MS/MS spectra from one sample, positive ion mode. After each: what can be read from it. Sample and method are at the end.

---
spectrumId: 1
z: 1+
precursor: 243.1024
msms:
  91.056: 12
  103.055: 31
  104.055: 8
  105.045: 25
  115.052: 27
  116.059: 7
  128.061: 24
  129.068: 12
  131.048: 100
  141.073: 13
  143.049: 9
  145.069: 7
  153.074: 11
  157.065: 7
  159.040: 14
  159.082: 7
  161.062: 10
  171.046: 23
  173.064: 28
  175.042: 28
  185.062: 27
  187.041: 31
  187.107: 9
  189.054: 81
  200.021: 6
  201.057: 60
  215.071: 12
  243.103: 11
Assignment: The ion is C15H15O3+. RT 2.8 min.
Peaks: m/z 243.103 precursor; m/z 215.071 C13H11O3+ loss of C2H4; m/z 201.057 C12H9O3+ loss of C3H6; m/z 189.054 C11H9O3+ loss of C4H6; m/z 187.041 C11H7O3+ loss of C4H8; m/z 171.046 C11H7O2+ loss of C4H8O; m/z 159.082 C11H11O+ loss of C4H4O2; m/z 157.065 C11H9O+ loss of C4H6O2; m/z 143.049 C10H7O+; m/z 131.048 C9H7O+; m/z 103.055 C8H7+; m/z 91.056 C7H7+

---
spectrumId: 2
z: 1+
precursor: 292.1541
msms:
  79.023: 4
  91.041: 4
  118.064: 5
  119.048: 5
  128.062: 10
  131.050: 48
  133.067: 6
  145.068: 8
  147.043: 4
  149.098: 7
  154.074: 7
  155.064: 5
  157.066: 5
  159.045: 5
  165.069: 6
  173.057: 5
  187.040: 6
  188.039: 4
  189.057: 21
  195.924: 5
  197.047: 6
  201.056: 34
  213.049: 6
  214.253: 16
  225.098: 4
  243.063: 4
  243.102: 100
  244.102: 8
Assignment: The ion is C16H22NO4+. RT 3.3 min.
Peaks: m/z 243.102 C15H15O3+ loss of CH7NO; m/z 165.069 C13H9+; m/z 159.045 C10H7O2+; m/z 157.066 C11H9O+; m/z 149.098 C10H13O+; m/z 147.043 C9H7O2+; m/z 131.050 C9H7O+; m/z 119.048 C8H7O+; m/z 118.064 C8H8N+

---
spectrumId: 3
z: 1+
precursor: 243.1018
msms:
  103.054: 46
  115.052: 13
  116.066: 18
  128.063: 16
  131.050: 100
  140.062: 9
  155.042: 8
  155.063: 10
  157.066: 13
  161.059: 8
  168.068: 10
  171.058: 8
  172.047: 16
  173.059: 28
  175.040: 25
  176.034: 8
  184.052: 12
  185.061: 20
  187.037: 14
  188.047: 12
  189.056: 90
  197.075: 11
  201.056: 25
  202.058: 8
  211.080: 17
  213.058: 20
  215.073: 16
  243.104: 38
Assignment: The ion is C15H15O3+. Class: Coumarins and derivatives. RT 2.8 min.
Peaks: m/z 243.104 precursor; m/z 201.056 C12H9O3+ loss of C3H6; m/z 189.056 C11H9O3+ loss of C4H6; m/z 187.037 C11H7O3+ loss of C4H8; m/z 185.061 C12H9O2+ loss of C3H6O; m/z 175.040 C10H7O3+ loss of C5H8; m/z 173.059 C11H9O2+ loss of C4H6O; m/z 161.059 C10H9O2+ loss of C5H6O; m/z 157.066 C11H9O+ loss of C4H6O2; m/z 131.050 C9H7O+; m/z 103.054 C8H7+

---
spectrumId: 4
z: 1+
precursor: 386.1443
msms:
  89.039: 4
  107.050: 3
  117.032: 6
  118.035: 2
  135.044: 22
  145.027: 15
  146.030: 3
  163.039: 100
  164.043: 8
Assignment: Likely formula C17H20O9 ([M+NH4]+, ion C17H24NO9+). RT 1.9 min.
Peaks: m/z 163.039 C9H7O3+; m/z 145.027 C9H5O2+; m/z 135.044 C8H7O2+; m/z 89.039 C7H5+
Candidates for C17H20O9 [M+NH4]+, with the chance of each: 3-O-caffeoyl-1-methylquinic acid, COC1(C(=O)O)CC(O)C(O)C(OC(=O)C=Cc2ccc(O)c(O)c2)C1, p=13%; Methyl chlorogenate, COC(=O)C1(O)CC(O)C(O)C(OC(=O)C=Cc2ccc(O)c(O)c2)C1, p=8%; Methyl-4-O-caffeoylquinate, COC(=O)C1(O)CC(O)C(OC(=O)C=Cc2ccc(O)c(O)c2)C(O)C1, p=5%; COC1C(O)CC(O)(C(=O)O)CC1OC(=O)C=Cc1ccc(O)c(O)c1, p=4%; 3-O-caffeoyl-2-(2-butyl)-2-hydroxybutanedioic acid, CCC(C)C(O)(C(=O)O)C(OC(=O)C=Cc1ccc(O)c(O)c1)C(=O)O, p=3%; none of these, p=67%

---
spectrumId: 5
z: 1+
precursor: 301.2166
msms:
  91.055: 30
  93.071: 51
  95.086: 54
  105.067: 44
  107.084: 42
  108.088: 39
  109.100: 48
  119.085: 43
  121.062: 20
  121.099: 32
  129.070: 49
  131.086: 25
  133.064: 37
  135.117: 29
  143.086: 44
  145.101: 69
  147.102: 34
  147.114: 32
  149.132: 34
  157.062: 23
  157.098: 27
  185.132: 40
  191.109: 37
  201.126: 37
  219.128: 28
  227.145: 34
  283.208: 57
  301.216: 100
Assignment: The ion is C20H29O2+. RT 4.1 min.
Peaks: m/z 301.216 precursor; m/z 283.208 C20H27O+ loss of H2O; m/z 227.145 C16H19O+ loss of C4H10O; m/z 201.126 C14H17O+; m/z 191.109 C12H15O2+; m/z 185.132 C14H17+; m/z 149.132 C11H17+; m/z 145.101 C11H13+; m/z 143.086 C11H11+; m/z 135.117 C10H15+; m/z 133.064 C9H9O+; m/z 131.086 C10H11+; m/z 129.070 C10H9+; m/z 121.099 C9H13+; m/z 119.085 C9H11+; m/z 109.100 C8H13+; m/z 107.084 C8H11+; m/z 95.086 C7H11+; m/z 93.071 C7H9+; m/z 91.055 C7H7+

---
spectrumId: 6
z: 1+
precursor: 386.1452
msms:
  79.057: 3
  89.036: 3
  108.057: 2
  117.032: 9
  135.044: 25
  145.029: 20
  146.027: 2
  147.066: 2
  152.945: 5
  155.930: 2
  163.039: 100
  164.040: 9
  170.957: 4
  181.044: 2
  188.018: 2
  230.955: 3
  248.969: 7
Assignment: Likely formula C17H20O9 ([M+NH4]+, ion C17H24NO9+). RT 2.2 min.
Peaks: m/z 163.039 C9H7O3+; m/z 145.029 C9H5O2+; m/z 135.044 C8H7O2+; m/z 117.032 C8H5O+
Candidates for C17H20O9 [M+NH4]+, with the chance of each: 3-O-caffeoyl-1-methylquinic acid, COC1(C(=O)O)CC(O)C(O)C(OC(=O)C=Cc2ccc(O)c(O)c2)C1, p=13%; Methyl chlorogenate, COC(=O)C1(O)CC(O)C(O)C(OC(=O)C=Cc2ccc(O)c(O)c2)C1, p=8%; Methyl-4-O-caffeoylquinate, COC(=O)C1(O)CC(O)C(OC(=O)C=Cc2ccc(O)c(O)c2)C(O)C1, p=5%; COC1C(O)CC(O)(C(=O)O)CC1OC(=O)C=Cc1ccc(O)c(O)c1, p=4%; 3-O-caffeoyl-2-(2-butyl)-2-hydroxybutanedioic acid, CCC(C)C(O)(C(=O)O)C(OC(=O)C=Cc1ccc(O)c(O)c1)C(=O)O, p=3%; none of these, p=67%

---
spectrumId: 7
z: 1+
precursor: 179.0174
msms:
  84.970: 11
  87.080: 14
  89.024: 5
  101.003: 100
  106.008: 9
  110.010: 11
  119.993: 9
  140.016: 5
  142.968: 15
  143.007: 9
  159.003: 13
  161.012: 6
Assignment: The ion is C4H12NaO2S2+. This ion alone may not settle the call. RT 2.3 min.
Peaks: m/z 101.003 C2H6NaOS+ loss of C2H6OS

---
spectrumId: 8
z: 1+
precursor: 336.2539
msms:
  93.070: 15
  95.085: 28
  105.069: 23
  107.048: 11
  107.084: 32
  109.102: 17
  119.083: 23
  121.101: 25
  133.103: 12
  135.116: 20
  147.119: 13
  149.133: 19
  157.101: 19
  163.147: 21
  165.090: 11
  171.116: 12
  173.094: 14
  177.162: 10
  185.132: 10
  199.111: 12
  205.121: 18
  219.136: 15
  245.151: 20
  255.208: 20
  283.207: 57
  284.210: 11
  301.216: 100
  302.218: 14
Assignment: Likely formula C20H30O3 ([M+NH4]+, ion C20H34NO3+). RT 4.1 min.
Peaks: m/z 301.216 C20H29O2+ loss of H2O + NH3; m/z 283.207 C20H27O+ loss of 2 H2O + NH3; m/z 255.208 C19H27+ loss of CH7NO3; m/z 219.136 C14H19O2+; m/z 205.121 C13H17O2+; m/z 177.162 C13H21+; m/z 171.116 C13H15+; m/z 165.090 C10H13O2+; m/z 163.147 C12H19+; m/z 157.101 C12H13+; m/z 149.133 C11H17+; m/z 147.119 C11H15+; m/z 135.116 C10H15+; m/z 133.103 C10H13+; m/z 121.101 C9H13+; m/z 109.102 C8H13+; m/z 107.084 C8H11+; m/z 107.048 C7H7O+; m/z 105.069 C8H9+; m/z 95.085 C7H11+; m/z 93.070 C7H9+

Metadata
Acquired on: Maxis II HD Bruker q-TOF
Material: N-formyl-2-(4-hydroxyphenyl)acetamide
Run type: standard
Data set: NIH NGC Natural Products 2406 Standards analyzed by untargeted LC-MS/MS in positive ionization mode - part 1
